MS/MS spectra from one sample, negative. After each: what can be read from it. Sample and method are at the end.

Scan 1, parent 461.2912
59.0123:6.3; 78.9577:4.9; 80.9641:4.9; 83.0489:3.7; 93.0331:3.2
97.0644:3.0; 109.0648:3.4; 111.0805:5.8; 135.0800:4.8; 137.0959:7.2
152.9947:11.6; 213.1485:3.0; 231.1756:3.5 "C16H23O-"; 275.1660:4.3 "C17H23O3-"; 279.2332:23.0 "C18H31O2-"
280.2371:3.7; 315.2686:5.3 "C22H35O-"; 325.2532:6.5 "C23H33O-"; 341.2485:6.5 "C23H33O2-"; 343.2639:10.9 "C23H35O2-"
351.2310:4.2; 359.2605:15.8 "C23H35O3-"; 369.2443:23.1 "C24H33O3- loss of C3H8O3"; 370.2476:6.1; 387.2541:82.2 "C24H35O4- loss of C3H6O2"
388.2570:9.5; 443.2782:4.9; 461.2903:100.0 "C27H41O6- (precursor)"
Assignment: Ion formula C27H41O6-; adduct and structure open. Collision energy 27.5.

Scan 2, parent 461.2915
59.0126:14.3; 78.9578:3.8; 83.0490:4.6; 109.0649:4.1; 111.0805:4.0
135.0802:3.7; 137.0961:3.8; 152.9948:6.5; 203.1436:4.2 "C14H19O-"; 213.1490:2.5
231.1760:3.0; 239.1651:4.7 "C14H23O3-"; 265.1814:4.3 "C16H25O3-"; 275.1668:3.0; 279.2328:10.2 "C18H31O2-"
315.2693:7.6 "C22H35O-"; 325.2532:10.5 "C23H33O-"; 341.2480:6.1 "C23H33O2-"; 343.2641:11.8 "C23H35O2-"; 351.2322:4.9 "C24H31O2-"
359.2592:16.5 "C23H35O3-"; 369.2432:24.4 "C24H33O3- loss of C3H8O3"; 370.2447:3.0; 387.2543:81.7 "C24H35O4- loss of C3H6O2"; 388.2572:10.9
433.2954:2.8; 443.2804:3.9 "C27H39O5- loss of H2O"; 461.2910:100.0 "C27H41O6- (precursor)"
Assignment: Ion formula C27H41O6-; adduct and structure open. Collision energy 27.5.

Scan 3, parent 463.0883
109.0285:11.5; 109.9998:8.9; 111.0077:6.4; 139.0028:12.0; 151.0028:19.7
152.0108:8.8; 163.0033:7.7; 165.9897:10.1; 178.9977:18.9; 199.0396:6.6
203.0354:6.5; 227.0346:9.4 "C13H7O4-"; 231.0296:6.8; 242.0216:7.5; 243.0295:16.2 "C13H7O5-"
255.0299:8.4; 270.0168:8.8; 271.0247:58.5; 272.0309:11.6; 273.0400:16.2
287.0194:16.9; 288.0268:13.2 "C14H8O7-•"; 299.0196:44.1; 300.0237:6.6; 316.0223:95.9 "C15H8O8-•"
317.0297:99.4 "C15H9O8-"; 318.0331:8.1; 463.0881:100.0 "C21H19O12- (precursor)"
Assignment: [M-H]- of C21H20O12. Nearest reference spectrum Myricitrin, CC1OC(Oc2c(-c3cc(O)c(O)c(O)c3)oc3cc(O)cc(O)c3c2=O)C(O)C(O)C1O; the fit is partial, so an isomer is as likely. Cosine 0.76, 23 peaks. Collision energy 27.5.

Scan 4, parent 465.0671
95.0126:16.5; 107.0128:14.9; 109.0283:27.1; 111.0076:18.4; 123.0079:22.8
125.0236:16.1 "C6H5O3-"; 139.0025:20.6; 151.0029:47.6; 175.0397:16.0 "C10H7O3-"; 177.9901:18.5
178.9979:63.1; 187.0393:25.7 "C11H7O3-"; 189.0184:16.1; 203.0345:24.5 "C11H7O4-"; 215.0342:19.4 "C12H7O4-"
231.0292:17.9 "C12H7O5-"; 232.0372:22.3 "C12H8O5-•"; 233.0450:28.8 "C12H9O5-"; 243.0293:28.9 "C13H7O5-"; 259.0251:29.1 "C13H7O6-"
271.0250:40.0; 287.0200:78.5; 288.0257:16.7; 299.0205:18.7; 315.0149:100.0
332.0173:23.0 "C15H8O9-•"; 333.0251:18.2 "C15H9O9-"; 465.0663:62.3 "C20H17O13- (precursor)"
Assignment: Likely formula C20H18O13 ([M-H]-, ion C20H17O13-). Collision energy 27.5.

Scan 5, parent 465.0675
107.0128:8.4; 109.0283:17.4; 111.0077:13.4; 123.0077:10.4; 139.0027:13.7
151.0027:24.5; 153.0186:8.4 "C7H5O4-"; 168.0057:13.9 "C7H4O5-•"; 178.9979:37.0; 187.0398:11.8 "C11H7O3-"
203.0343:11.3 "C11H7O4-"; 215.0345:11.9 "C12H7O4-"; 231.0296:9.5 "C12H7O5-"; 232.0370:8.3; 233.0450:27.4 "C12H9O5-"
243.0296:13.9 "C13H7O5-"; 259.0242:12.5 "C13H7O6-"; 261.0404:9.6 "C13H9O6-"; 271.0248:21.7; 287.0198:44.1
288.0261:11.9; 289.0353:13.4 "C14H9O7-"; 299.0194:10.0; 315.0146:100.0; 316.0190:8.4
332.0176:20.2 "C15H8O9-•"; 333.0247:17.9 "C15H9O9-"; 465.0673:61.5 "C20H17O13- (precursor)"
Assignment: Likely formula C20H18O13 ([M-H]-, ion C20H17O13-). Collision energy 27.5.

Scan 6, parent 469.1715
59.0125:2.4; 137.0234:15.6; 164.0108:2.0; 165.0184:90.2; 166.0218:3.9
179.0342:16.2 "C9H7O4-"; 180.0420:47.7 "C9H8O4-•"; 181.0475:2.5; 194.0577:3.1; 195.0284:2.1
195.0656:100.0 "C10H11O4-"; 196.0694:4.7; 210.0526:6.4; 225.0764:30.6 "C11H13O5-"; 243.0874:2.5
331.0829:2.6; 361.1288:7.5 "C19H21O7-"; 421.1501:13.3 "C21H25O9- loss of CH4O2"
Assignment: Likely formula C22H30O11 ([M-H]-, ion C22H29O11-). Collision energy 27.5.
Possible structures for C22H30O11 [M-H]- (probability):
19% COc1cc(C(O)C(CO)Oc2c(OC)cc(C(O)C(O)CO)cc2OC)cc(OC)c1O (in silico)
81% something else

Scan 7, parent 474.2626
78.9578:53.1; 96.9683:3.7; 140.0109:2.9; 152.9949:8.1; 171.0054:8.1
214.0484:4.2 "C5H13NO6P-"; 277.2172:100.0 "C18H29O2-"; 278.2208:11.0; 474.2625:32.1 "C23H41NO7P- (precursor)"
Assignment: Fragments are those of a lysophosphatidylethanolamine. Mass fits LPE 18:3, C23H42NO7P, as [M-H]-. Collision energy 27.5.

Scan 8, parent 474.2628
78.9578:34.1; 140.0110:6.9 "C2H7NO4P-"; 152.9948:3.0; 196.0375:14.1 "C5H11NO5P-"; 214.0481:3.4
277.2173:100.0 "C18H29O2-"; 278.2207:10.7; 474.2627:28.6 "C23H41NO7P- (precursor)"
Assignment: Fragments are those of a lysophosphatidylethanolamine. Mass fits LPE 18:3, C23H42NO7P, as [M-H]-. Collision energy 27.5.

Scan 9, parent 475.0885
59.0126:3.7; 107.0128:2.8; 125.0235:4.7; 151.0029:5.2; 161.0239:3.8
187.0031:2.6; 256.0376:2.7; 284.0334:2.5; 295.0248:11.7; 312.0278:6.1
313.0356:100.0 "C16H9O7-"; 314.0393:8.1; 475.0886:26.4 "C22H19O12- (precursor)"
Assignment: Likely formula C22H20O12 ([M-H]-, ion C22H19O12-). Collision energy 27.5.

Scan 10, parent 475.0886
59.0125:2.7; 107.0129:2.1; 125.0235:4.9; 151.0029:4.7; 161.0237:3.1
187.0033:2.8; 295.0249:7.5; 313.0355:100.0 "C16H9O7-"; 314.0390:8.8; 475.0886:6.7 "C22H19O12- (precursor)"
Assignment: Likely formula C22H20O12 ([M-H]-, ion C22H19O12-). Collision energy 27.5.

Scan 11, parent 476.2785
78.9578:96.8; 96.9685:7.5; 152.9950:17.0 "C3H6O5P-"; 171.0056:16.9 "C3H8O6P-"; 214.0480:4.0 "C5H13NO6P-"
279.2331:100.0 "C18H31O2-"; 280.2364:8.5; 476.2786:56.4 "C23H43NO7P- (precursor)"
Assignment: Level 3: LPE 18:2 | C23H44NO7P | [M-H]-. Collision energy 27.5.

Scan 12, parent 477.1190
59.0125:14.5; 71.0126:4.2; 85.0283:3.2; 91.0176:5.6; 104.0258:2.2
132.0208:7.6; 133.0286:39.7; 135.0080:8.5; 152.9950:3.0; 153.0186:8.7 "C7H5O4-"
173.0447:5.2 "C7H9O5-"; 201.0553:2.6; 211.0396:3.4; 227.0346:2.9; 239.0348:63.5
240.0418:22.6; 241.0484:2.4; 267.0299:86.7; 268.0374:80.7 "C15H8O5-•"; 269.0454:100.0 "C15H9O5-"
270.0498:7.5; 271.0255:3.0; 299.0202:2.7; 300.0268:2.3; 315.0509:3.9
331.1393:2.7; 459.1078:2.9; 477.1178:6.4 "C26H21O9- (precursor)"
Assignment: Likely formula C26H22O9 ([M-H]-, ion C26H21O9-). Collision energy 27.5.

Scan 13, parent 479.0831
108.0207:4.5; 109.0284:4.8; 110.0000:4.5; 123.0074:3.7; 139.0026:4.2
151.0028:7.1; 152.0106:7.0 "C7H4O4-•"; 163.0027:3.0; 165.9893:4.4; 178.9979:8.6
199.0394:3.5 "C12H7O3-"; 203.0346:3.5 "C11H7O4-"; 215.0343:4.6 "C12H7O4-"; 227.0346:4.8 "C13H7O4-"; 242.0218:4.2
243.0303:9.0 "C13H7O5-"; 255.0293:4.3; 259.0246:4.7 "C13H7O6-"; 270.0170:6.1; 271.0250:29.4
272.0309:8.2; 273.0415:5.6; 287.0198:12.0; 288.0264:7.1; 299.0196:25.3
316.0222:51.1 "C15H8O8-•"; 317.0296:36.4 "C15H9O8-"; 479.0831:100.0 "C21H19O13- (precursor)"
Assignment: Formula C21H20O13, ion [M-H]-. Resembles Myricetin-3-O-galactoside (O=c1c(OC2OC(CO)C(O)C(O)C2O)c(-c2cc(O)c(O)c(O)c2)oc2cc(O)cc(O)c12) but not peak for peak; possibly an isomer. The isomer Quercetagitrin (O=c1c(O)c(-c2ccc(O)c(O)c2)oc2cc(OC3OC(CO)C(O)C(O)C3O)c(O)c(O)c12) fits about as well. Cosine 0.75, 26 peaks. Collision energy 27.5.

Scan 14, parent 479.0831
107.0129:7.3; 109.0285:15.9; 111.0078:10.6; 123.0076:8.6; 139.0031:11.7
149.9951:8.2; 151.0029:25.5; 168.0058:11.8 "C7H4O5-•"; 177.9898:8.4; 178.9980:42.9
187.0388:8.7; 203.0340:9.6; 215.0349:8.2 "C12H7O4-"; 232.0372:11.3 "C12H8O5-•"; 233.0452:16.1 "C12H9O5-"
243.0293:11.1 "C13H7O5-"; 261.0412:9.9 "C13H9O6-"; 271.0247:18.0; 287.0202:39.6; 288.0259:9.1
289.0350:10.7 "C14H9O7-"; 315.0149:100.0; 316.0189:11.4; 332.0166:12.8 "C15H8O9-•"; 333.0248:15.0 "C15H9O9-"
343.0676:9.5 "C14H15O10-"; 461.0698:7.3; 479.0819:42.0 "C21H19O13- (precursor)"
Assignment: Likely formula C21H20O13 ([M-H]-, ion C21H19O13-). Collision energy 27.5.

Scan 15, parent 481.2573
78.9578:60.0; 96.9686:6.1; 152.9950:100.0 "C3H6O5P-"; 153.9984:2.1; 171.0057:17.3 "C3H8O6P-"
227.0328:8.9 "C6H12O7P-"; 245.0429:76.5 "C6H14O8P-"; 246.0466:2.2; 253.2171:53.0 "C16H29O2-"; 254.2211:3.1
481.2574:78.6 "C22H42O9P- (precursor)"
Assignment: Lipid: LPG 16:1 (C22H43O9P, [M-H]-). Collision energy 27.5.

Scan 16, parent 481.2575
70.0069:4.8; 78.9578:47.3; 96.9685:3.8; 152.9950:60.3 "C3H6O5P-"; 171.0058:17.7 "C3H8O6P-"
227.0325:4.0 "C6H12O7P-"; 245.0432:100.0 "C6H14O8P-"; 253.2174:62.5 "C16H29O2-"; 254.2212:4.2; 481.2577:29.7 "C22H42O9P- (precursor)"
Assignment: Lipid: LPG 16:1 (C22H43O9P, [M-H]-). Collision energy 27.5.

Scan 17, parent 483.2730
78.9578:12.9; 152.9950:23.0 "C3H6O5P-"; 227.0324:3.5; 255.2328:100.0 "C16H31O2-"; 256.2357:9.5
483.2729:29.3 "C22H44O9P- (precursor)"
Assignment: Lipid: LPG 16:0 (C22H45O9P, [M-H]-). Collision energy 27.5.

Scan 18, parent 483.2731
78.9578:17.1; 152.9950:30.6 "C3H6O5P-"; 227.0329:3.5; 255.2328:100.0 "C16H31O2-"; 256.2360:8.1
483.2732:42.1 "C22H44O9P- (precursor)"
Assignment: Fragments are those of a lysophosphatidylglycerol. Mass fits LPG 16:0, C22H45O9P, as [M-H]-. Collision energy 27.5.

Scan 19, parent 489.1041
255.0300:2.5; 256.0376:5.2; 266.0225:3.4; 284.0326:5.1; 294.0173:6.0
312.0277:25.6; 313.0313:2.0; 327.0510:100.0 "C17H11O7-"; 328.0546:8.3; 489.1036:5.2 "C23H21O12- (precursor)"
Assignment: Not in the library, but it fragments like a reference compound (COc1c(-c2ccc(O)c(OC3OC(CO)C(O)C(O)C3O)c2)oc2cc(O)cc(O)c2c1=O) offset by +12.0000 = +C. That gives C23H22O12 ([M-H]-). Treat the relationship as a lead only. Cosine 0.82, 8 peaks. Collision energy 27.5.

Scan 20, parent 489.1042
255.0299:5.0; 256.0373:5.5; 266.0220:3.3; 283.0247:4.7; 284.0322:4.9
294.0171:7.9; 309.0409:2.8; 311.0202:4.4; 312.0276:27.0; 313.0315:2.1
326.0432:5.1; 327.0510:100.0 "C17H11O7-"; 328.0547:10.4; 489.1040:34.0 "C23H21O12- (precursor)"
Assignment: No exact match. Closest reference: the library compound, COc1c(-c2ccc(O)c(OC3OC(CO)C(O)C(O)C3O)c2)oc2cc(O)cc(O)c2c1=O ([M-H]- 477.1038), shifted by +12.0000 (+C). So [M-H]- of C23H22O12. Treat the relationship as a lead only. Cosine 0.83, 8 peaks. Collision energy 27.5.

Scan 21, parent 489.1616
59.0126:27.7; 68.9968:7.9; 71.0126:25.4; 72.9919:4.8; 75.0073:2.5
83.0128:3.6; 85.0283:9.6; 87.0076:15.3; 89.0232:15.2; 96.9921:3.5
113.0234:4.9 "C3H3N3O2-•"; 115.0026:33.3; 119.0492:8.9; 119.0856:7.8; 122.0361:2.5 "C5H4N3O-"
152.0347:11.4 "C7H6NO3-"; 163.0390:4.7; 163.0758:2.6; 175.0240:39.1 "C5H2F3N4-"; 183.1013:8.7
193.0508:4.0; 211.0763:3.2; 313.1291:3.6 "C14H16F3N4O-"; 331.1398:6.4; 341.1243:3.8
411.1304:3.5 "C19H14F3N8- loss of C2H6O3"; 453.1393:5.1 "C21H16F3N8O- loss of 2 H2O"; 489.1615:100.0 "C21H20F3N8O3- (precursor)"
Assignment: Ion C21H20F3N8O3-; neutral C21H21F3N8O3, RDBE 14; structure open. Collision energy 27.5.

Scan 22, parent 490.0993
59.0125:49.5; 71.0126:15.2; 109.0285:18.9; 137.0236:17.1 "C7H5O3-"; 148.0156:39.2
151.0026:19.2; 162.0190:16.1; 164.0347:14.9 "C8H6NO3-"; 177.0187:55.1 "C9H5O4-"; 178.9985:12.8
186.0180:12.7 "C7H6O6-•"; 202.9980:12.7; 204.0296:39.7 "C10H6NO4-"; 230.0087:20.7; 271.0248:32.7
299.0199:37.6; 316.0216:15.5; 317.0296:30.3 "C15H9O8-"; 325.0567:15.6 "C14H13O9-"; 339.0385:22.2 "C17H9NO7-•"
340.0463:48.7 "C17H10NO7-"; 354.0830:35.9 "C15H16NO9-"; 358.0558:14.3; 380.0617:32.1 "C16H14NO10-"; 431.1561:23.9
449.0741:17.0 "C20H17O12- loss of C2H3N"; 472.0896:27.1 "C22H18NO11- loss of H2O"; 490.0997:100.0 "C22H20NO12- (precursor)"
Assignment: Likely formula C22H21NO12 ([M-H]-, ion C22H20NO12-). Collision energy 27.5.

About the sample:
Study organism: Albizia julibrissin
Mass spectrometer: Q Exactive
Project: Reference metabolome of Albizia julibrissin, several tissues, redundant spectra removed
